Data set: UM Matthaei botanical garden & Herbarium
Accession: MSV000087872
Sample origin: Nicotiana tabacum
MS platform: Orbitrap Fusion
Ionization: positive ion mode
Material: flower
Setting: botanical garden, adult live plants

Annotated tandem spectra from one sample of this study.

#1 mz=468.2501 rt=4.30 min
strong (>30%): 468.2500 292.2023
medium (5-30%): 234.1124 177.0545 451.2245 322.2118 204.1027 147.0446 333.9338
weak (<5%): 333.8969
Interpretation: The ion is C26H34N3O5+.
Peak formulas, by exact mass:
  147.0446 C9H7O2+
  177.0545 C10H9O3+
  204.1027 C12H14NO2+
  234.1124 C13H16NO3+
  292.2023 C16H26N3O2+
  451.2245 C26H31N2O5+
  468.2500 precursor

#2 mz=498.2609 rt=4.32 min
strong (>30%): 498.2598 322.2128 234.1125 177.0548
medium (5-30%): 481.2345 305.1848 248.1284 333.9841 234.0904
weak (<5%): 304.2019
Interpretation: The ion is C27H36N3O6+. Likely class: Phenols.
Peak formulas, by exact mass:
  177.0548 C10H9O3+
  234.1125 C13H16NO3+
  248.1284 C14H18NO3+
  304.2019 C17H26N3O2+
  322.2128 C17H28N3O3+
  481.2345 C27H33N2O6+
  498.2598 precursor

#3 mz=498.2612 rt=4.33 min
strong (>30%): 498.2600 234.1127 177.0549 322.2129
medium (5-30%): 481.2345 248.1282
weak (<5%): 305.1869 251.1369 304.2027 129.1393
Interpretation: Di-feruloyl-spermidine, COc1cc(C=CC(=O)NCCCCNCCCNC(=O)C=Cc2ccc(O)c(OC)c2)ccc1O or a close isomer (C27H35N3O6, [M+H]+). Likely class: Phenols.
Peak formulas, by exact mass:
  129.1393 C7H17N2+
  177.0549 C10H9O3+
  234.1127 C13H16NO3+
  248.1282 C14H18NO3+
  304.2027 C17H26N3O2+
  305.1869 C17H25N2O3+
  322.2129 C17H28N3O3+
  481.2345 C27H33N2O6+
  498.2600 precursor
Possible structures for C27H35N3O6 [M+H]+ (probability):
  Di-feruloyl-spermidine, COc1cc(C=CC(=O)NCCCCNCCCNC(=O)C=Cc2ccc(O)c(OC)c2)ccc1O: 0.42
  COc1cc(C=CC(=O)NCCCN(CCCCN)C(=O)C=Cc2ccc(O)c(OC)c2)ccc1O: 0.14
  COc1cc(C=CC(=O)NCCCCN(CCCN)C(=O)C=Cc2ccc(O)c(OC)c2)ccc1O: 0.10
  not listed: 0.34

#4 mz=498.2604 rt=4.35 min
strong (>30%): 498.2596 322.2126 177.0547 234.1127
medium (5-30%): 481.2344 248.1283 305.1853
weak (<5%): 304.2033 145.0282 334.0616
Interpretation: The ion is C27H36N3O6+. Likely class: Phenols.
Peak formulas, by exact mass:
  145.0282 C9H5O2+
  177.0547 C10H9O3+
  234.1127 C13H16NO3+
  248.1283 C14H18NO3+
  304.2033 C17H26N3O2+
  322.2126 C17H28N3O3+
  481.2344 C27H33N2O6+
  498.2596 precursor

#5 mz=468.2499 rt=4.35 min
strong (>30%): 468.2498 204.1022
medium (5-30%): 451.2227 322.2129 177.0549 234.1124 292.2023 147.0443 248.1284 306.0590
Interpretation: The ion is C26H34N3O5+. Likely class: Cinnamic acids and derivatives.
Peak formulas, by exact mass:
  147.0443 C9H7O2+
  177.0549 C10H9O3+
  204.1022 C12H14NO2+
  234.1124 C13H16NO3+
  248.1284 C14H18NO3+
  292.2023 C16H26N3O2+
  322.2129 C17H28N3O3+
  451.2227 C26H31N2O5+
  468.2498 precursor

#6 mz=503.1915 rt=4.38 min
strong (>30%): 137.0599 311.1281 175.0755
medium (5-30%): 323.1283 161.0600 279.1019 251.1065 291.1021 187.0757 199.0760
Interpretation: The ion is C26H31O10+.
Peak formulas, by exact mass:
  137.0599 C8H9O2+
  161.0600 C10H9O2+
  175.0755 C11H11O2+
  187.0757 C12H11O2+
  199.0760 C13H11O2+
  251.1065 C17H15O2+
  279.1019 C18H15O3+
  291.1021 C19H15O3+
  311.1281 C19H19O4+
  323.1283 C20H19O4+

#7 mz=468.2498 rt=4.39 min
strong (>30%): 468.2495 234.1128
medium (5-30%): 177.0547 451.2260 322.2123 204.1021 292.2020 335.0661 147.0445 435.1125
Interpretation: The ion is C26H34N3O5+.
Peak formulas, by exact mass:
  147.0445 C9H7O2+
  177.0547 C10H9O3+
  204.1021 C12H14NO2+
  234.1128 C13H16NO3+
  292.2020 C16H26N3O2+
  322.2123 C17H28N3O3+
  451.2260 C26H31N2O5+
  468.2495 precursor

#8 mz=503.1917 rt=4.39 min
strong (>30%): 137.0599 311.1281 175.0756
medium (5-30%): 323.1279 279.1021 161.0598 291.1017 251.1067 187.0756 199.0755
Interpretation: The ion is C26H31O10+.
Peak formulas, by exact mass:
  137.0599 C8H9O2+
  161.0598 C10H9O2+
  175.0756 C11H11O2+
  187.0756 C12H11O2+
  199.0755 C13H11O2+
  251.1067 C17H15O2+
  279.1021 C18H15O3+
  291.1017 C19H15O3+
  311.1281 C19H19O4+
  323.1279 C20H19O4+

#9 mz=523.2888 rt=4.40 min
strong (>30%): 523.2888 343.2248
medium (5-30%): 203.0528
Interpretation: Likely formula C26H44O9 ([M+Na]+, ion C26H44NaO9+).
Peak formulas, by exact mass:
  203.0528 C6H12NaO6+
  343.2248 C20H32NaO3+
  523.2888 precursor

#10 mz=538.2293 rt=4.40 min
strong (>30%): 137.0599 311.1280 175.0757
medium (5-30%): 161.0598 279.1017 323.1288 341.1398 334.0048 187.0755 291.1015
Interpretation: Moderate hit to Dehydrodiconiferyl alcohol 4-O-beta-D-glucopyranoside, COc1cc(C2Oc3c(OC)cc(C=CCO)cc3C2CO)ccc1OC1OC(CO)C(O)C(O)C1O; C26H32O11 as [M+NH4]+. The formula is firmer than the structure.
Peak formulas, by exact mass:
  137.0599 C8H9O2+
  161.0598 C10H9O2+
  175.0757 C11H11O2+
  187.0755 C12H11O2+
  279.1017 C18H15O3+
  291.1015 C19H15O3+
  311.1280 C19H19O4+
  341.1398 C20H21O5+

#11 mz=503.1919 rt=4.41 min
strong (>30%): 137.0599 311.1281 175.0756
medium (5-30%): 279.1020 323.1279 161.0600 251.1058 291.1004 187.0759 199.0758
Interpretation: The ion is C26H31O10+.
Peak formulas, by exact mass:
  137.0599 C8H9O2+
  161.0600 C10H9O2+
  175.0756 C11H11O2+
  187.0759 C12H11O2+
  199.0758 C13H11O2+
  279.1020 C18H15O3+
  311.1281 C19H19O4+
  323.1279 C20H19O4+

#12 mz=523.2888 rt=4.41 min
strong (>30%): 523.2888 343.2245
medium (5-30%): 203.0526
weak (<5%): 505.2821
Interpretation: The ion is C26H44NaO9+.
Peak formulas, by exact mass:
  203.0526 C6H12NaO6+
  343.2245 C20H32NaO3+
  523.2888 precursor
